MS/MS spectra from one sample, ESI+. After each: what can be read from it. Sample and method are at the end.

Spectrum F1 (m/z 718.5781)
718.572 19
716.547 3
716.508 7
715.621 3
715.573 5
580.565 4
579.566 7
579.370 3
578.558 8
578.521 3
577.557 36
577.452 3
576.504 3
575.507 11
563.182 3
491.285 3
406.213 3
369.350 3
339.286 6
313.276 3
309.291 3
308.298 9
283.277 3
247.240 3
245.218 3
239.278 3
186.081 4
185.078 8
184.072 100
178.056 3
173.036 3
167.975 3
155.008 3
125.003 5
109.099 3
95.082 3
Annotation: Ion formula C40H81NO7P+; adduct and structure open. Class: Glycerophospholipids. It comes off at 743 s.
Fragment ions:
  m/z 184.072 C5H15NO4P+
  m/z 339.286 C21H39O3+
  m/z 575.507 C37H67O4+
  m/z 577.557 C38H73O3+
  m/z 718.572 C40H81NO7P+ precursor

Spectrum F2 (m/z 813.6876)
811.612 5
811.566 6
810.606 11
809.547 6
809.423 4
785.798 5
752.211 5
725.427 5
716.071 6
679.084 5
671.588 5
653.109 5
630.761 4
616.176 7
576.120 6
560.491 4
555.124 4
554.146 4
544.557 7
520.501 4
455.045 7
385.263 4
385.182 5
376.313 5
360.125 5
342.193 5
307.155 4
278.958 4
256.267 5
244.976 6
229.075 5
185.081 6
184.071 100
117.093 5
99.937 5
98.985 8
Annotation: SM 42:2;O2, C47H93N2O6P, [M+H]+; sphingomyelin by its class-specific fragments. It comes off at 649 s.
Fragment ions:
  m/z 98.985 H4O4P+
  m/z 184.071 C5H15NO4P+

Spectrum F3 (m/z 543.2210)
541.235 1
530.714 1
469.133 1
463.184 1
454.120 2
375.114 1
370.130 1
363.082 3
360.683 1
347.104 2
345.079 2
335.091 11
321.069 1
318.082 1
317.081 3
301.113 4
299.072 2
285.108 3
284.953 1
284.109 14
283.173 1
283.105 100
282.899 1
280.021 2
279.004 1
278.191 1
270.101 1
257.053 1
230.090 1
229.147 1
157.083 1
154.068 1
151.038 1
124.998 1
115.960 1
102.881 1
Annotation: Ion formula C28H32N4NaO6+; adduct and structure open. Class: Carboxylic acids and derivatives. It comes off at 202 s.

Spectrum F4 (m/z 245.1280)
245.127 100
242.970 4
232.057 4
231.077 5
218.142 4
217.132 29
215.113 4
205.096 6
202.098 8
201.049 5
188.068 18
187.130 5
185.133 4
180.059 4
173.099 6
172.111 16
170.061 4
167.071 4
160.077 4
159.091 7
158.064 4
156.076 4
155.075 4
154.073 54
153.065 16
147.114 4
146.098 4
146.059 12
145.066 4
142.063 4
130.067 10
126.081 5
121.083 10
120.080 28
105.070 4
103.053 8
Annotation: Ion formula C14H17N2O2+; adduct and structure open. It comes off at 261 s.
Structure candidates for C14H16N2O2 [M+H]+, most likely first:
  cyclo(L-Phe-D-Pro), O=C1NC(Cc2ccccc2)C(=O)N2CCCC12 (24%)
  something else (76%)
Fragment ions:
  m/z 103.053 C8H7+
  m/z 105.070 C8H9+
  m/z 120.080 C8H10N+
  m/z 142.063 C10H8N+
  m/z 145.066 C10H9O+
  m/z 146.059 C9H8NO+ (C5H9NO lost)
  m/z 146.098 C10H12N+ (C4H5NO2 lost)
  m/z 153.065 C7H9N2O2+ (C7H8 lost)
  m/z 159.091 C10H11N2+ (C4H6O2 lost)
  m/z 160.077 C10H10NO+ (C4H7NO lost)
  m/z 170.061 C11H8NO+ (C3H9NO lost)
  m/z 172.111 C12H14N+ (C2H3NO2 lost)
  m/z 205.096 C11H13N2O2+ (C3H4 lost)
  m/z 217.132 C13H17N2O+ (CO lost)
  m/z 245.127 C14H17N2O2+ precursor

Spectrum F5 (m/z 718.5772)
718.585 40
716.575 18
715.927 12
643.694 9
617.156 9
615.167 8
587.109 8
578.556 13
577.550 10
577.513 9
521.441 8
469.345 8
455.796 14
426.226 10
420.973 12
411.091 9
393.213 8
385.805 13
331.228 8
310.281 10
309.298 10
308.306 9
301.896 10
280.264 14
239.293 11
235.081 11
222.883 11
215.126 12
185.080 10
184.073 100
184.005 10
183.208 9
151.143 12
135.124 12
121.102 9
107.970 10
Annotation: [M+H]+ of PC O-32:1, C40H80NO7P (rule-based lipid annotation). Sum composition; the individual chains are not resolved. It comes off at 661 s.
Fragment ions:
  m/z 121.102 C9H13+
  m/z 184.073 C5H15NO4P+
  m/z 185.080 C9H13O4+
  m/z 215.126 C11H19O4+
  m/z 280.264 C18H34NO+
  m/z 331.228 C21H31O3+

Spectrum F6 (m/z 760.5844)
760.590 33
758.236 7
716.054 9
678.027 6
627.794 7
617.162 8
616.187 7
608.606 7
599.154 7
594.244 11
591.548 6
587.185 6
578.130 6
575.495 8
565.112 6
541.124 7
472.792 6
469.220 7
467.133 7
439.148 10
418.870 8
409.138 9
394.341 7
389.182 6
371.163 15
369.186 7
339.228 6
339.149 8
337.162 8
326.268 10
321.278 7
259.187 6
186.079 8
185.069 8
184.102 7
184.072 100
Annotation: Lipid: PC 34:1 (C42H82NO8P, [M+H]+). Sum composition; the individual chains are not resolved. It comes off at 609 s.
Fragment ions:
  m/z 184.072 C5H15NO4P+
  m/z 259.187 C14H27O4+
  m/z 321.278 C21H37O2+
  m/z 326.268 C19H36NO3+
  m/z 394.341 C21H49NO3P+
  m/z 591.548 C35H76O4P+
  m/z 760.590 C42H83NO8P+ precursor

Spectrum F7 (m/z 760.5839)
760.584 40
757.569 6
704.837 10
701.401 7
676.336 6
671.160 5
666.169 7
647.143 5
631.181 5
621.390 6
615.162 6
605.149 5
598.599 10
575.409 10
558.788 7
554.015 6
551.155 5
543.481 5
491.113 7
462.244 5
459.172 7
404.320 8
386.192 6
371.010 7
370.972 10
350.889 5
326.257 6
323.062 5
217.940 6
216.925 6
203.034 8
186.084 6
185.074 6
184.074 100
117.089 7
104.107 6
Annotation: PC 34:1, C42H82NO8P, [M+H]+; phosphatidylcholine by its class-specific fragments. It comes off at 640 s.
Fragment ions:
  m/z 104.107 C5H14NO+
  m/z 203.034 C11H7O4+
  m/z 575.409 C31H60O7P+
  m/z 760.584 C42H83NO8P+ precursor

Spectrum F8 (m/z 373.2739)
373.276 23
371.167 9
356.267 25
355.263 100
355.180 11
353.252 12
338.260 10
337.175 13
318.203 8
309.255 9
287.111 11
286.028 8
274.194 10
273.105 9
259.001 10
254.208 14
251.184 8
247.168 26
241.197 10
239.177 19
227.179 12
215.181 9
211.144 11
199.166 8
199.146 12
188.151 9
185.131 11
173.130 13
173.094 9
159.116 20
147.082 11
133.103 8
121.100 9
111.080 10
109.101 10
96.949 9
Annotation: Ion formula probably C24H37O3+. Class: Steroids and steroid derivatives. It comes off at 448 s.
Fragment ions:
  m/z 109.101 C8H13+
  m/z 111.080 C7H11O+
  m/z 121.100 C9H13+
  m/z 133.103 C10H13+
  m/z 147.082 C10H11O+
  m/z 159.116 C12H15+
  m/z 173.094 C12H13O+
  m/z 173.130 C13H17+
  m/z 185.131 C14H17+
  m/z 199.146 C15H19+
  m/z 215.181 C16H23+
  m/z 227.179 C17H23+
  m/z 239.177 C18H23+
  m/z 241.197 C18H25+
  m/z 247.168 C16H23O2+
  m/z 309.255 C23H33+ (CH2O2 + H2O lost)
  m/z 355.263 C24H35O2+ (H2O lost)
  m/z 373.276 C24H37O3+ precursor

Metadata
Source given for the study: mixed oral bacterial isolates
Acquired on: maXis
Sample: material: biofilm extract
Title: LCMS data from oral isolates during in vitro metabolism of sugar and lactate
